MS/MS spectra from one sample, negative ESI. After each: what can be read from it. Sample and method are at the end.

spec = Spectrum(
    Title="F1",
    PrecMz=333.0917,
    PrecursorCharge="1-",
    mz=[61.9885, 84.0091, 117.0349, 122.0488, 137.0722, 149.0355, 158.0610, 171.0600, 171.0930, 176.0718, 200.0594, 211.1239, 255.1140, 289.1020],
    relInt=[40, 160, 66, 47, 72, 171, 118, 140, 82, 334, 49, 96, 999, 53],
    assignment=["", "C3H2NO2-", "C8H5O-", "", "C7H9N2O-", "C7H5N2O2-", "C10H8NO-", "C7H11N2OS-", "C11H11N2-", "C10H10NO2-", "", "C14H15N2-", "C15H15N2O2- (loss of CH2O2S)", "C15H17N2O2S- (loss of CO2)"]
)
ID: The ion is C16H17N2O4S-. Elutes at 195 s. Energy setting: 77.

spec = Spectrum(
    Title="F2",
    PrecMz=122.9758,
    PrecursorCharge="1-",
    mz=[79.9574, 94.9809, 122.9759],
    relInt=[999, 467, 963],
    assignment=["", "CH3O3S- (loss of CO)", "C2H3O4S- (precursor)"]
)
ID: Likely formula C2H4O4S ([M-H]-, ion C2H3O4S-). Class: Organic sulfonic acids and derivatives. Elutes at 196 s. Energy setting: 77.
Possible structures for C2H4O4S [M-H]- (probability): Sulfoacetaldehyde, O=CCS(=O)(=O)O 0.48 | oxirane-2-sulfonic acid, O=S(=O)(O)C1CO1 0.04 | something else 0.48

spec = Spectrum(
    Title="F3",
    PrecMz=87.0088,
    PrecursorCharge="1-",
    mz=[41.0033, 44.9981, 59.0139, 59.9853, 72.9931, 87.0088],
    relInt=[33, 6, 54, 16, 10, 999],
    assignment=["C2HO- (loss of CH2O2)", "CHO2- (loss of C2H2O)", "C2H3O2- (loss of CO)", "", "C2HO3- (loss of CH2)", "C3H3O3- (precursor)"]
)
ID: The ion is C3H3O3-. Elutes at 197 s. Energy setting: 77.

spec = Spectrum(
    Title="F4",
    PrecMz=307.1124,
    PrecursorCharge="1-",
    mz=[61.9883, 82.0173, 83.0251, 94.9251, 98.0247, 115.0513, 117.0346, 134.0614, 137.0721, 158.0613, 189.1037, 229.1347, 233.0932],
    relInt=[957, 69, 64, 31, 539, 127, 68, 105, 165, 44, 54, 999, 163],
    assignment=["", "", "C3H3N2O-", "", "C4H4NO2-", "C4H7N2O2-", "C8H5O-", "C8H8NO-", "C7H9N2O-", "C10H8NO-", "C11H13N2O-", "C14H17N2O- (loss of CH2O2S)", "C12H13N2O3- (loss of C3H6S)"]
)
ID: The ion is C15H19N2O3S-. Class: Carboxylic acids and derivatives. Elutes at 197 s. Energy setting: 77.

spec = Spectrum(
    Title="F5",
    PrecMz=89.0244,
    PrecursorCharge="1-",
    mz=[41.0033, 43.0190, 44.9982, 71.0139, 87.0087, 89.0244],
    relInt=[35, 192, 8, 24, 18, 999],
    assignment=["C2HO- (loss of CH4O2)", "C2H3O- (loss of CH2O2)", "CHO2- (loss of C2H4O)", "C3H3O2- (loss of H2O)", "", "C3H5O3- (precursor)"]
)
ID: C3H6O3, seen as [M-H]-. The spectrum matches Lactic acid, CC(O)C(=O)O (MSI level 2). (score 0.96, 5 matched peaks). Elutes at 197 s. Energy setting: 77.

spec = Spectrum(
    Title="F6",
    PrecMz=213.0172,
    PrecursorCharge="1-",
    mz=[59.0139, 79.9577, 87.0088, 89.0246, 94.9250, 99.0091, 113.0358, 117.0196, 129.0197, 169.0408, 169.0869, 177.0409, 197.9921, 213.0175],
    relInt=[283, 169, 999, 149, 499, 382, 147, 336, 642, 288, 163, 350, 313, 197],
    assignment=["C2H3O2-", "", "C3H3O3-", "C3H5O3-", "", "C4H3O3-", "", "C4H5O4- (loss of C2H5ClO2)", "C5H5O4- (loss of CH5ClO2)", "", "", "C6H9O6- (loss of HCl)", "", "C6H10ClO6- (precursor)"]
)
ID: The ion is C6H10ClO6-. Elutes at 198 s. Energy setting: 77.
Possible structures (probability): 2-hydroxy-2-[(1R,2R)-1,2,3-trihydroxypropyl]propanedial, O=CC(O)(C=O)C(O)C(O)CO as [M+Cl]- 0.07 | Glucosone, O=CC(=O)C(O)C(O)C(O)CO as [M+Cl]- 0.07 | 2,3,4,5,6-pentahydroxyhexanoyl chloride, O=C(Cl)C(O)C(O)C(O)C(O)CO as [M-H]- 0.04 | 4-chloro-2,3,4,5,6-pentahydroxyhexanal, O=CC(O)C(O)C(O)(Cl)C(O)CO as [M-H]- 0.04 | something else 0.78

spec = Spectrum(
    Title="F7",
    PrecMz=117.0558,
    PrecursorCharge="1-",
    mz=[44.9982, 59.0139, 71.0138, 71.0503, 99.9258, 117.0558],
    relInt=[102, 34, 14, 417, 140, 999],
    assignment=["CHO2- (loss of C4H8O)", "C2H3O2- (loss of C3H6O)", "", "C4H7O- (loss of CH2O2)", "", "C5H9O3- (precursor)"]
)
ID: The ion is C5H9O3-. Elutes at 200 s. Energy setting: 77.

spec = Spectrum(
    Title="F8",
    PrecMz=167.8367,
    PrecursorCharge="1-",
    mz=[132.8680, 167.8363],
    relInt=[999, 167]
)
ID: Unknown. Elutes at 200 s. Energy setting: 77.

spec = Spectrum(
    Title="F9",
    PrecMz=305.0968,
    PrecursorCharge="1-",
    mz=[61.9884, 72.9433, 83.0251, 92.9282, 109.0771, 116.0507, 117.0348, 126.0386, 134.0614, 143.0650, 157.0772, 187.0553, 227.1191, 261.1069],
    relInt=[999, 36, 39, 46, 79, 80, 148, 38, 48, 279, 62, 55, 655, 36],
    assignment=["", "", "", "", "C6H9N2-", "C8H6N-", "C8H5O-", "", "C8H8NO-", "C6H11N2S-", "C10H9N2-", "C7H11N2O2S-", "C14H15N2O- (loss of CH2O2S)", ""]
)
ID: The ion is C15H17N2O3S-. Elutes at 200 s. Energy setting: 77.

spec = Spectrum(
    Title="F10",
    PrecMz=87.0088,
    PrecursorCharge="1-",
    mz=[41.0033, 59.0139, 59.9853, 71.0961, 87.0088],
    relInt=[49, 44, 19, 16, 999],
    assignment=["C2HO- (loss of CH2O2)", "C2H3O2- (loss of CO)", "", "", "C3H3O3- (precursor)"]
)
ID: The ion is C3H3O3-. Elutes at 201 s. Energy setting: 77.

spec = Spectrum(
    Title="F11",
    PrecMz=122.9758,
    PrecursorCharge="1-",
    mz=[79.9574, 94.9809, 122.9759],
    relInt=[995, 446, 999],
    assignment=["", "CH3O3S- (loss of CO)", "C2H3O4S- (precursor)"]
)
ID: Likely formula C2H4O4S ([M-H]-, ion C2H3O4S-). Elutes at 201 s. Energy setting: 77.
Possible structures for C2H4O4S [M-H]- (probability): Sulfoacetaldehyde, O=CCS(=O)(=O)O 0.48 | oxirane-2-sulfonic acid, O=S(=O)(O)C1CO1 0.04 | something else 0.48

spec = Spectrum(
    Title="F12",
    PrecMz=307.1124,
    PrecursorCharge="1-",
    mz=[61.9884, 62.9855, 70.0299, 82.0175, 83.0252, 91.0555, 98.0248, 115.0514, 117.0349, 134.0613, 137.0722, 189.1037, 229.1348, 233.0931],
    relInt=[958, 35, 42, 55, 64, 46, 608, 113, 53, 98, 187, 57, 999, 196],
    assignment=["", "", "C3H4NO-", "", "C3H3N2O-", "C7H7-", "C4H4NO2-", "C4H7N2O2-", "C8H5O-", "C8H8NO-", "C7H9N2O-", "C11H13N2O-", "C14H17N2O- (loss of CH2O2S)", "C12H13N2O3- (loss of C3H6S)"]
)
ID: The ion is C15H19N2O3S-. Elutes at 202 s. Energy setting: 77.

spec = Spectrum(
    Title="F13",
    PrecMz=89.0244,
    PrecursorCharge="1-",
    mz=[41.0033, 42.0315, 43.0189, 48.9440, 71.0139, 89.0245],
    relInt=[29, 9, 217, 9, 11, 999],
    assignment=["C2HO- (loss of CH4O2)", "", "C2H3O- (loss of CH2O2)", "", "C3H3O2- (loss of H2O)", "C3H5O3- (precursor)"]
)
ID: The ion is C3H5O3-. May be an in-source fragment. Elutes at 202 s. Energy setting: 77.

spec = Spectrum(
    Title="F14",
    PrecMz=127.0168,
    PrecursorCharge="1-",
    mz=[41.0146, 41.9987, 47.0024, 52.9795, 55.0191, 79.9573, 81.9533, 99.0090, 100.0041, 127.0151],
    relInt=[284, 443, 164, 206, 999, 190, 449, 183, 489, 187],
    assignment=["", "CNO- (loss of C3H3NO2)", "", "", "C3H3O- (loss of CN2O2)", "", "", "", "C3H2NO3- (loss of HCN)", "C4H3N2O3- (precursor)"]
)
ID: The ion is C4H3N2O3-. Elutes at 203 s. Energy setting: 77.

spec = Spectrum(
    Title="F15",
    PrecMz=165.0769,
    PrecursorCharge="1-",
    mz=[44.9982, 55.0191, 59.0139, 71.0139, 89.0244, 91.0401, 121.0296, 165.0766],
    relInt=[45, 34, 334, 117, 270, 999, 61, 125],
    assignment=["CHO2-", "", "C2H3O2-", "C3H3O2- (loss of C3H10O3)", "C3H5O3- (loss of C3H8O2)", "C3H7O3- (loss of C3H6O2)", "", "C6H13O5- (precursor)"]
)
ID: The ion is C6H13O5-. Elutes at 203 s. Energy setting: 77.

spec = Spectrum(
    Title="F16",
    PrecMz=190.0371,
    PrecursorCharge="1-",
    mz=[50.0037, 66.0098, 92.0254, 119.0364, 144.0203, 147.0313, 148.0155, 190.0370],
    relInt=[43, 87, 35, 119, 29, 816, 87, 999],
    assignment=["C3N-", "", "C4H2N3- (loss of C3H2N2O2)", "C5H3N4- (loss of C2HNO2)", "", "", "", "C7H4N5O2- (precursor)"]
)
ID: Likely formula C7H5N5O2 ([M-H]-, ion C7H4N5O2-). Elutes at 204 s. Energy setting: 77.
Possible structures for C7H5N5O2 [M-H]- (probability): 2-amino-4-oxo-1H-pteridine-6-carbaldehyde, Nc1nc(=O)c2nc(C=O)cnc2[nH]1 0.35 | 7-amino-8H-pyrazino[2,3-e][1,3]diazepine-5,9-dione, Nc1nc(=O)c2nccnc2c(=O)[nH]1 0.09 | ADG, NC(=O)C1=C2C(=O)N=C(N)N=C2N=C1 0.04 | 2-amino-7-methylpteridine-4,6-dione, CC1=NC2=NC(N)=NC(=O)C2=NC1=O 0.04 | something else 0.48

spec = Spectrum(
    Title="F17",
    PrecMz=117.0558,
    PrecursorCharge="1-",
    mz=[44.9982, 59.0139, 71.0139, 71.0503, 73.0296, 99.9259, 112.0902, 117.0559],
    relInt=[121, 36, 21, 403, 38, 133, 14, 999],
    assignment=["CHO2- (loss of C4H8O)", "C2H3O2- (loss of C3H6O)", "C3H3O2- (loss of C2H6O)", "C4H7O- (loss of CH2O2)", "C3H5O2- (loss of C2H4O)", "", "", "C5H9O3- (precursor)"]
)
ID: The ion is C5H9O3-. Elutes at 205 s. Energy setting: 77.

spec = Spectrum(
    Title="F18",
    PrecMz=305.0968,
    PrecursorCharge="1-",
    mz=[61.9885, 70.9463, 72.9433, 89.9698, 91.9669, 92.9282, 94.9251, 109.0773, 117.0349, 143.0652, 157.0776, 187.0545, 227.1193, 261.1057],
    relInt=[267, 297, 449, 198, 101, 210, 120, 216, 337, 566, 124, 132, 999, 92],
    assignment=["", "", "", "", "", "", "", "C6H9N2-", "C8H5O-", "C6H11N2S-", "C10H9N2-", "C7H11N2O2S-", "C14H15N2O- (loss of CH2O2S)", ""]
)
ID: The ion is C15H17N2O3S-. Elutes at 205 s. Energy setting: 77.

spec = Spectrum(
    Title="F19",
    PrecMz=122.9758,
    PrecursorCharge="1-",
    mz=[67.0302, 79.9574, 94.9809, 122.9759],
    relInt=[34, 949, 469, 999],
    assignment=["", "", "CH3O3S- (loss of CO)", "C2H3O4S- (precursor)"]
)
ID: Likely formula C2H4O4S ([M-H]-, ion C2H3O4S-). Elutes at 206 s. Energy setting: 77.
Possible structures for C2H4O4S [M-H]- (probability): Sulfoacetaldehyde, O=CCS(=O)(=O)O 0.48 | oxirane-2-sulfonic acid, O=S(=O)(O)C1CO1 0.04 | something else 0.48

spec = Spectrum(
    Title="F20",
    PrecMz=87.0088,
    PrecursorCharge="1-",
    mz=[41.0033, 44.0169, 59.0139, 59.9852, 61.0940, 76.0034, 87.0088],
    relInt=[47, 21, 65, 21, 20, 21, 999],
    assignment=["C2HO- (loss of CH2O2)", "", "C2H3O2- (loss of CO)", "", "", "", "C3H3O3- (precursor)"]
)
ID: The ion is C3H3O3-. Elutes at 206 s. Energy setting: 77.

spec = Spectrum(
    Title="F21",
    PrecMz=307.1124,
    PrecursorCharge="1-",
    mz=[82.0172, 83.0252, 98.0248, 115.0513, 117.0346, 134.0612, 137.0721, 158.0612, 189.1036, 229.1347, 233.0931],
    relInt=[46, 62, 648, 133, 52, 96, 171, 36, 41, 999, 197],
    assignment=["", "C3H3N2O-", "C4H4NO2-", "C4H7N2O2-", "C8H5O-", "C8H8NO-", "C7H9N2O-", "", "C11H13N2O-", "C14H17N2O- (loss of CH2O2S)", "C12H13N2O3- (loss of C3H6S)"]
)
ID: The ion is C15H19N2O3S-. Elutes at 207 s. Energy setting: 77.

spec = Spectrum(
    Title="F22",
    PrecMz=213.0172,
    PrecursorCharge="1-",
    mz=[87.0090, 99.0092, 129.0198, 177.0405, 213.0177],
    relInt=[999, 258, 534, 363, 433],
    assignment=["C3H3O3-", "C4H3O3-", "C5H5O4- (loss of CH5ClO2)", "C6H9O6- (loss of HCl)", "C6H10ClO6- (precursor)"]
)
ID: The ion is C6H10ClO6-. Elutes at 207 s. Energy setting: 77.
Possible structures (probability): 2-chloro-2,3,4,5,6-pentahydroxyhexanal, O=CC(O)(Cl)C(O)C(O)C(O)CO as [M-H]- 0.08 | Glucosone, O=CC(=O)C(O)C(O)C(O)CO as [M+Cl]- 0.05 | 4-chloro-6-(hydroxymethyl)oxane-2,3,4,5-tetrol, OCC1OC(O)C(O)C(O)(Cl)C1O as [M-H]- 0.05 | 5-chloro-6-(hydroxymethyl)oxane-2,3,4,5-tetrol, OCC1OC(O)C(O)C(O)C1(O)Cl as [M-H]- 0.05 | something else 0.77

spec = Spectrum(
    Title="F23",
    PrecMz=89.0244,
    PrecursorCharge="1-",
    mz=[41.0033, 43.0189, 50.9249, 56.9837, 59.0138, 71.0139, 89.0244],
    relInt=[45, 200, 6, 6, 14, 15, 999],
    assignment=["C2HO- (loss of CH4O2)", "C2H3O- (loss of CH2O2)", "", "", "C2H3O2- (loss of CH2O)", "C3H3O2- (loss of H2O)", "C3H5O3- (precursor)"]
)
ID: The ion is C3H5O3-. May be an in-source fragment. Elutes at 207 s. Energy setting: 77.

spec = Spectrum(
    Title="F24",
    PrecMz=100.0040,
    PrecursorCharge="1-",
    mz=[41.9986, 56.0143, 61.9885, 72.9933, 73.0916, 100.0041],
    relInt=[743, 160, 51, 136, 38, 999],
    assignment=["CNO- (loss of C2H2O2)", "C2H2NO- (loss of CO2)", "", "C2HO3- (loss of HCN)", "", "C3H2NO3- (precursor)"]
)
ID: Likely formula C3H3NO3 ([M-H]-, ion C3H2NO3-). Elutes at 208 s. Energy setting: 77.
Possible structures for C3H3NO3 [M-H]- (probability): 4-hydroxy-2H-1,2-oxazol-5-one, O=c1o[nH]cc1O 0.11 | 2,4-Oxazolidinedione, O=C1COC(=O)N1 0.07 | 1,3-oxazolidine-2,5-dione, O=C1CNC(=O)O1 0.05 | O=c1cc(O)[nH]o1 (in silico) 0.04 | something else 0.73

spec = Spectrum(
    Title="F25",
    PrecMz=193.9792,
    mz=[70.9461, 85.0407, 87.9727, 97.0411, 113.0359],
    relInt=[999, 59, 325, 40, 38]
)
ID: No annotation. Elutes at 209 s. Energy setting: 77.

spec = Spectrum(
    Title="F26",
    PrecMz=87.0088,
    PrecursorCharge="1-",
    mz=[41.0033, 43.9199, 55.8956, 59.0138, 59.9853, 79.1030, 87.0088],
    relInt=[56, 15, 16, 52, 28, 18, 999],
    assignment=["C2HO- (loss of CH2O2)", "", "", "C2H3O2- (loss of CO)", "", "", "C3H3O3- (precursor)"]
)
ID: The ion is C3H3O3-. Elutes at 211 s. Energy setting: 77.

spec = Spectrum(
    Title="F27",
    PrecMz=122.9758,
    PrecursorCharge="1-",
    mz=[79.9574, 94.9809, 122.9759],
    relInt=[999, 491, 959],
    assignment=["", "CH3O3S- (loss of CO)", "C2H3O4S- (precursor)"]
)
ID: Likely formula C2H4O4S ([M-H]-, ion C2H3O4S-). Elutes at 211 s. Energy setting: 77.
Possible structures for C2H4O4S [M-H]- (probability): Sulfoacetaldehyde, O=CCS(=O)(=O)O 0.48 | oxirane-2-sulfonic acid, O=S(=O)(O)C1CO1 0.04 | something else 0.48

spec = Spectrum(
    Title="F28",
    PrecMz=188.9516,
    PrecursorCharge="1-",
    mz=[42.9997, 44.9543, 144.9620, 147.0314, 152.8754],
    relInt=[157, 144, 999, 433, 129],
    assignment=["", "", "C6H3Cl2- (loss of CO2)", "", ""]
)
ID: Likely formula C7H4Cl2O2 ([M-H]-, ion C7H3Cl2O2-). Elutes at 211 s. Energy setting: 77.
Possible structures for C7H4Cl2O2 [M-H]- (probability): 2,4-Dichlorobenzoic acid, O=C(O)c1ccc(Cl)cc1Cl 0.41 | 3,4-dichlorobenzoic acid, O=C(O)c1ccc(Cl)c(Cl)c1 0.15 | 2,5-dichlorobenzoic acid, O=C(O)c1cc(Cl)ccc1Cl 0.13 | something else 0.31

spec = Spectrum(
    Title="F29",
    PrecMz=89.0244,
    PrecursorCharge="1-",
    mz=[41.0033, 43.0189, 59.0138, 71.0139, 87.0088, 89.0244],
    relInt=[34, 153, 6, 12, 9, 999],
    assignment=["C2HO- (loss of CH4O2)", "C2H3O- (loss of CH2O2)", "", "C3H3O2- (loss of H2O)", "", "C3H5O3- (precursor)"]
)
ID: The ion is C3H5O3-. May be an in-source fragment. Elutes at 212 s. Energy setting: 77.

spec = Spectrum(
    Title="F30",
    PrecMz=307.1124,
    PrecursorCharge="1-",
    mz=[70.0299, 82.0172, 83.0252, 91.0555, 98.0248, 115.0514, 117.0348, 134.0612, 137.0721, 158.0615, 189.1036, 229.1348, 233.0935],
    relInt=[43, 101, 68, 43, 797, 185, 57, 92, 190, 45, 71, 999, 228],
    assignment=["C3H4NO-", "C3H2N2O-•", "C3H3N2O-", "C7H7-", "C4H4NO2-", "C4H7N2O2-", "C8H5O-", "C8H8NO-", "C7H9N2O-", "C10H8NO-", "C11H13N2O-", "C14H17N2O- (loss of CH2O2S)", "C12H13N2O3- (loss of C3H6S)"]
)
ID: The ion is C15H19N2O3S-. Elutes at 212 s. Energy setting: 77.

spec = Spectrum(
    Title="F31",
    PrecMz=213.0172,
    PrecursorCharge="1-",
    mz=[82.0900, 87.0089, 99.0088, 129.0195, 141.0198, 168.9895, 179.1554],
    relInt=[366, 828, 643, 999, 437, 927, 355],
    assignment=["", "C3H3O3-", "C4H3O3-", "C5H5O4- (loss of CH5ClO2)", "C6H5O4- (loss of H5ClO2)", "", ""]
)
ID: The ion is C6H10ClO6-. Elutes at 212 s. Energy setting: 77.
Possible structures (probability): 2-chloro-2,3,4,5,6-pentahydroxyhexanal, O=CC(O)(Cl)C(O)C(O)C(O)CO as [M-H]- 0.08 | Glucosone, O=CC(=O)C(O)C(O)C(O)CO as [M+Cl]- 0.05 | 4-chloro-6-(hydroxymethyl)oxane-2,3,4,5-tetrol, OCC1OC(O)C(O)C(O)(Cl)C1O as [M-H]- 0.05 | 5-chloro-6-(hydroxymethyl)oxane-2,3,4,5-tetrol, OCC1OC(O)C(O)C(O)C1(O)Cl as [M-H]- 0.05 | something else 0.77

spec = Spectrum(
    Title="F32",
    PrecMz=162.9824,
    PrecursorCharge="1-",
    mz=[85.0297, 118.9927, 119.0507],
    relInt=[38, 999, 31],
    assignment=["", "C2F5- (loss of CO2)", ""]
)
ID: C3HF5O2, seen as [M-H]-; assigned to PFPrA, O=C(O)C(F)(F)C(F)(F)F. Elutes at 213 s. Energy setting: 77.
Possible structures for C3HF5O2 [M-H]- (probability): PFPrA, O=C(O)C(F)(F)C(F)(F)F 0.93 | something else 0.07

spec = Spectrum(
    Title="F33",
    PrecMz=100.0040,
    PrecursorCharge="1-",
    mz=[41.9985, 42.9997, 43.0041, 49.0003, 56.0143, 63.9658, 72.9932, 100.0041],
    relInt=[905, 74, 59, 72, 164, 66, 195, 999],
    assignment=["CNO- (loss of C2H2O2)", "", "", "", "C2H2NO- (loss of CO2)", "", "C2HO3- (loss of HCN)", "C3H2NO3- (precursor)"]
)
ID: Likely formula C3H3NO3 ([M-H]-, ion C3H2NO3-). Elutes at 213 s. Energy setting: 77.
Possible structures for C3H3NO3 [M-H]- (probability): 4-hydroxy-2H-1,2-oxazol-5-one, O=c1o[nH]cc1O 0.11 | 2,4-Oxazolidinedione, O=C1COC(=O)N1 0.07 | 1,3-oxazolidine-2,5-dione, O=C1CNC(=O)O1 0.05 | O=c1cc(O)[nH]o1 (in silico) 0.04 | something else 0.73

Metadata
Source: Mus musculus
Mass spectrometer: Thermo orbitrap exploris 240
Sample metadata: treatment: unlabeled BCAA; material: differentiated brown adipocytes; genotype: control (empty vector); chromatography: HILIC; ACQUITY UPLC BEH Amide (100 × 2.1mm, 1.7um)
Data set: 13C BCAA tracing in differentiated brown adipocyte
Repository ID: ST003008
